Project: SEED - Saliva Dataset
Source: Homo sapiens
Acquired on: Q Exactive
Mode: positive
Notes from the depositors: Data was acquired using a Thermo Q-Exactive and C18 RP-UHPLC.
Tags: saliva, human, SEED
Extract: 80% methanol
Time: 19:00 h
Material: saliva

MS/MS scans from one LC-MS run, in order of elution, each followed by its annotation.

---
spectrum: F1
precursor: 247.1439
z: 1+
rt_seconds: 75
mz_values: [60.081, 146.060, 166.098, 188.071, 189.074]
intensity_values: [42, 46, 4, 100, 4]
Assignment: Best structure, with high confidence: Hypaphorine, C[N+](C)(C)C(Cc1c[nH]c2ccccc12)C(=O)O (C14H19N2O2, [M]+). Class: Carboxylic acids and derivatives. Confidence 0.91.
Ranked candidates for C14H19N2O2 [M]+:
- Hypaphorine, C[N+](C)(C)C(Cc1c[nH]c2ccccc12)C(=O)O, p=91%
- other, p=9%
Peak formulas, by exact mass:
- 60.081 C3H10N+ protonated trimethylamine
- 146.060 C9H8NO+ loss of C5H11NO
- 188.071 C11H10NO2+ from *C(Cc1c[nH]c2ccccc12)C(=O)O

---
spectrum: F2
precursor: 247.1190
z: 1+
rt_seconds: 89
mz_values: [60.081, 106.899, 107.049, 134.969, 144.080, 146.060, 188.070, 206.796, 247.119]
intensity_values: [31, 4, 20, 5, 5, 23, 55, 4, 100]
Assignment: Best ion formula, uncertain: C12H15N4O2+. Confidence 0.68.
Peak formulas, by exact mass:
- 60.081 C3H10N+ loss of C9H5N3O2
- 107.049 C7H7O+ loss of C5H8N4O
- 144.080 C10H10N+ loss of C2H5N3O2
- 146.060 C9H8NO+ loss of C3H7N3O
- 188.070 C11H10NO2+ loss of CH5N3
- 247.119 C12H15N4O2+ precursor

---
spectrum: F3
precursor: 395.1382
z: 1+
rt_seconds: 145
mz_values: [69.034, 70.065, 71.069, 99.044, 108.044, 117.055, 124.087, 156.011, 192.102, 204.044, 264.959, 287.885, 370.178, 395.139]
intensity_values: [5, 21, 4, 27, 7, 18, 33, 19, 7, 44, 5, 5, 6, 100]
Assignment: Ion C17H23N4O5S+, likely [M+H]+ of C17H22N4O5S; structure open. Class: Benzene and substituted derivatives. Confidence 0.96.
Peak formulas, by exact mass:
- 69.034 C4H5O+
- 70.065 C4H8N+
- 99.044 C5H7O2+
- 108.044 C6H6NO+
- 117.055 C5H9O3+
- 124.087 C6H10N3+
- 156.011 C6H6NO2S+
- 192.102 C11H14NO2+
- 395.139 C17H23N4O5S+ precursor

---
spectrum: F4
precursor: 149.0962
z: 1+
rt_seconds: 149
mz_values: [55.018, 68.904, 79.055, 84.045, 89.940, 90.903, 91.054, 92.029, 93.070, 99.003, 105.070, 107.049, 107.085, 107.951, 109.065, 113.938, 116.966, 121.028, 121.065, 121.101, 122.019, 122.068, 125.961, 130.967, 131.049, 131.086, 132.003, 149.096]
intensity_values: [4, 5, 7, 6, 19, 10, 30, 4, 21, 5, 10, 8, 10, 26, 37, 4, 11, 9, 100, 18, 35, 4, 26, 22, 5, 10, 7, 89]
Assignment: Composition C10H13O+; not identified further. Confidence 1.00.
Peak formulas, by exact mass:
- 55.018 C3H3O+ loss of C7H10
- 79.055 C6H7+ loss of C4H6O
- 91.054 C7H7+ loss of C3H6O
- 93.070 C7H9+ loss of C3H4O
- 105.070 C8H9+ loss of C2H4O
- 107.049 C7H7O+ loss of C3H6
- 107.085 C8H11+ loss of C2H2O
- 109.065 C7H9O+ loss of C3H4
- 121.065 C8H9O+ loss of C2H4
- 121.101 C9H13+ loss of CO
- 131.086 C10H11+ loss of H2O
- 149.096 C10H13O+ precursor

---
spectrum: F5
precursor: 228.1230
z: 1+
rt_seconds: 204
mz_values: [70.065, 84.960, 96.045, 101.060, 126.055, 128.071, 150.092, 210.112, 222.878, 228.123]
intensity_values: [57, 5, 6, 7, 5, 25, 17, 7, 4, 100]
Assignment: Composition C11H18NO4+; not identified further. Confidence 1.00.
Peak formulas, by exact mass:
- 70.065 C4H8N+ loss of C7H10O4
- 96.045 C5H6NO+ loss of C6H12O3
- 101.060 C5H9O2+ loss of C6H9NO2
- 126.055 C6H8NO2+ loss of C5H10O2
- 128.071 C6H10NO2+ loss of C5H8O2
- 150.092 C9H12NO+ loss of C2H6O3
- 210.112 C11H16NO3+ loss of H2O
- 228.123 C11H18NO4+ precursor

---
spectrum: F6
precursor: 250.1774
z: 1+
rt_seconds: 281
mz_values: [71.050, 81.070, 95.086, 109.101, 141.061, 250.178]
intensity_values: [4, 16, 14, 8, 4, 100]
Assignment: Composition C13H25NNaO2+; not identified further. This ion alone may not settle the call. Confidence 0.98.
Peak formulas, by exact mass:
- 71.050 C4H7O+ loss of C9H18NNaO
- 81.070 C6H9+ loss of C7H16NNaO2
- 95.086 C7H11+ loss of C6H14NNaO2
- 109.101 C8H13+ loss of C5H12NNaO2
- 250.178 C13H25NNaO2+ precursor

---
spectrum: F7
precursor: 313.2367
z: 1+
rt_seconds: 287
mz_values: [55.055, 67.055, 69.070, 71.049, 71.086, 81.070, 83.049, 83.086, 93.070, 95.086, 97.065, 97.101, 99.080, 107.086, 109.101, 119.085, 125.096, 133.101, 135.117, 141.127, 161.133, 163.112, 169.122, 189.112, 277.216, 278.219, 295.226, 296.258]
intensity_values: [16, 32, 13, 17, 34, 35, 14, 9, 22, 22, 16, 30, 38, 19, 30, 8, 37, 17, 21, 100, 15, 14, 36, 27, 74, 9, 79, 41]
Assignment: Composition C18H33O4+; not identified further. Confidence 1.00.
Ranked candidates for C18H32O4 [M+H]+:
- CCCCCC(=O)CCCC(=O)CCCCCCCC(=O)O (in silico), p=8%
- other, p=92%
Peak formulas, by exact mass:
- 55.055 C4H7+
- 67.055 C5H7+
- 69.070 C5H9+
- 71.049 C4H7O+
- 71.086 C5H11+
- 81.070 C6H9+
- 83.049 C5H7O+
- 83.086 C6H11+
- 93.070 C7H9+
- 95.086 C7H11+
- 97.065 C6H9O+
- 97.101 C7H13+
- 99.080 C6H11O+
- 107.086 C8H11+
- 109.101 C8H13+
- 119.085 C9H11+ loss of C9H22O4
- 125.096 C8H13O+ loss of C10H20O3
- 133.101 C10H13+ loss of C8H20O4
- 135.117 C10H15+ loss of C8H18O4
- 141.127 C9H17O+ loss of C9H16O3
- 161.133 C12H17+ loss of C6H16O4
- 163.112 C11H15O+ loss of C7H18O3
- 169.122 C10H17O2+ loss of C8H16O2
- 189.112 C9H17O4+ loss of C9H16
- 277.216 C18H29O2+ loss of 2 H2O
- 295.226 C18H31O3+ loss of H2O

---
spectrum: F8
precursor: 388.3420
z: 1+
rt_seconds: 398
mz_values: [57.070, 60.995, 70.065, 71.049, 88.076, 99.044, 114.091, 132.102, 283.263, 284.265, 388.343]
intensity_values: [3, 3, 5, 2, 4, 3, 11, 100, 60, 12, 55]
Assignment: Composition C22H46NO4+; not identified further. Class: Fatty Acyls. Confidence 1.00.
Peak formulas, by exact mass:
- 70.065 C4H8N+
- 88.076 C4H10NO+
- 114.091 C6H12NO+
- 132.102 C6H14NO2+
- 283.263 C18H35O2+ loss of C4H11NO2
- 388.343 C22H46NO4+ precursor
